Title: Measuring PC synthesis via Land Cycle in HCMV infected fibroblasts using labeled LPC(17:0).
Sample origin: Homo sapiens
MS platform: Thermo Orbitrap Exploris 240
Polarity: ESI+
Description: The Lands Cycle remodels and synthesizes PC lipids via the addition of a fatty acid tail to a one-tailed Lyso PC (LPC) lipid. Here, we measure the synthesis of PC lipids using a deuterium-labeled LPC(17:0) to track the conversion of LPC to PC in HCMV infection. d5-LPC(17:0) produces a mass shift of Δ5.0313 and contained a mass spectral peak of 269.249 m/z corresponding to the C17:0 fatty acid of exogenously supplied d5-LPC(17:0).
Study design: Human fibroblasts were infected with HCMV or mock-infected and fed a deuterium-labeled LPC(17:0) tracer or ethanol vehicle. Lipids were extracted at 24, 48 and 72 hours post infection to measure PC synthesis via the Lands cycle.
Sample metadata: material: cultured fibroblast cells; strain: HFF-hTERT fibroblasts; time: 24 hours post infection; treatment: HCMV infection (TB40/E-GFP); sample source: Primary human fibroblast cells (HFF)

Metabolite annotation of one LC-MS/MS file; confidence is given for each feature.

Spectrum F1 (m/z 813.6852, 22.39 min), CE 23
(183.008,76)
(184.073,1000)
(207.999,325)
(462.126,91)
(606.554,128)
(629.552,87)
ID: Ion C47H94N2O6P+, likely [M+H]+ of C47H93N2O6P; structure open. Likely class: Sphingolipids. (p = 0.95).
Peak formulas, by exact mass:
184.073: C5H15NO4P+

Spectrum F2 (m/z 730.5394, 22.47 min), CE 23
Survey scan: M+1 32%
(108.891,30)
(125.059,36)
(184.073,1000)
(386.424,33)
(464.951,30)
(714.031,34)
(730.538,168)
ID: phosphatidylcholine; PC 32:2; C40H76NO8P; [M+H]+.
Peak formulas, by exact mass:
184.073: C5H15NO4P+
730.538: C40H77NO8P+ (precursor)

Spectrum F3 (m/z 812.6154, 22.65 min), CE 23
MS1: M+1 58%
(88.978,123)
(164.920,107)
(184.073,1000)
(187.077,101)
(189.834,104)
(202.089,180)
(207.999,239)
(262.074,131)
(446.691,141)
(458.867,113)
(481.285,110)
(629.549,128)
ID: Fragments are those of a phosphatidylcholine. Mass fits PC 38:3, C46H86NO8P, as [M+H]+. Sum composition; the individual chains are not resolved.
Peak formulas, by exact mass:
184.073: C5H15NO4P+
629.549: C41H73O4+ (C5H14NO4P lost)

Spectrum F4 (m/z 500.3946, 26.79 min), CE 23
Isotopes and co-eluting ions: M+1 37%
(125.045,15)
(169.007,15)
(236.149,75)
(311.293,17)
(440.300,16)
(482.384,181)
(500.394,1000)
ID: Ion formula C28H54NO6+; adduct and structure open. (p = 0.91).
Peak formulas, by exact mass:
125.045: C3H9O5+
236.149: C10H22NO5+
482.384: C28H52NO5+ (H2O lost)
500.394: C28H54NO6+ (precursor)

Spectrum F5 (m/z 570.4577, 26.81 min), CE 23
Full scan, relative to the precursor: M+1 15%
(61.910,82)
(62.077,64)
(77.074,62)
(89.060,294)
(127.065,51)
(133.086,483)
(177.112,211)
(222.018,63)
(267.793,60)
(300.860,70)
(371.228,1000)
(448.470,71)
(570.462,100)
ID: Ion C29H64NO9+, likely [M+NH4]+ of C29H60O9; structure open. (p = 0.91).
Peak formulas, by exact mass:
89.060: C4H9O2+
133.086: C6H13O3+
177.112: C8H17O4+
371.228: C16H35O9+ (C13H29N lost)
570.462: C29H64NO9+ (precursor)
Possible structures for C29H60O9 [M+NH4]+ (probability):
CCCCCCCCCCCC(C)OCCOCCOCCOCCOCCOCCOCCOCCO 23%
CCCCCCCCCCCCCOCCOCCOCCOCCOCCOCCOCCOCCO 6%
CCCCCCC(CCCCCC)OCCOCCOCCOCCOCCOCCOCCOCCO (in silico) 3%
not listed 68%

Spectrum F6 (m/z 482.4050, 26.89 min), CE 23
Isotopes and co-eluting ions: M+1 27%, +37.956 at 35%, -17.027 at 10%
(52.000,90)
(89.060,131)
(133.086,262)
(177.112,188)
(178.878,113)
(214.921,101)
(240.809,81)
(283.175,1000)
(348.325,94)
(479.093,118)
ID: Ion C25H56NO7+, likely [M+NH4]+ of C25H52O7; structure open. Likely class: Organooxygen compounds. (p = 0.93).
Peak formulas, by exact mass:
283.175: C12H27O7+ (C13H29N lost)
Possible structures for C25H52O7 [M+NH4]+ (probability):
CCCCCCCCCCCCCOCCOCCOCCOCCOCCOCCO 50%
not listed 50%
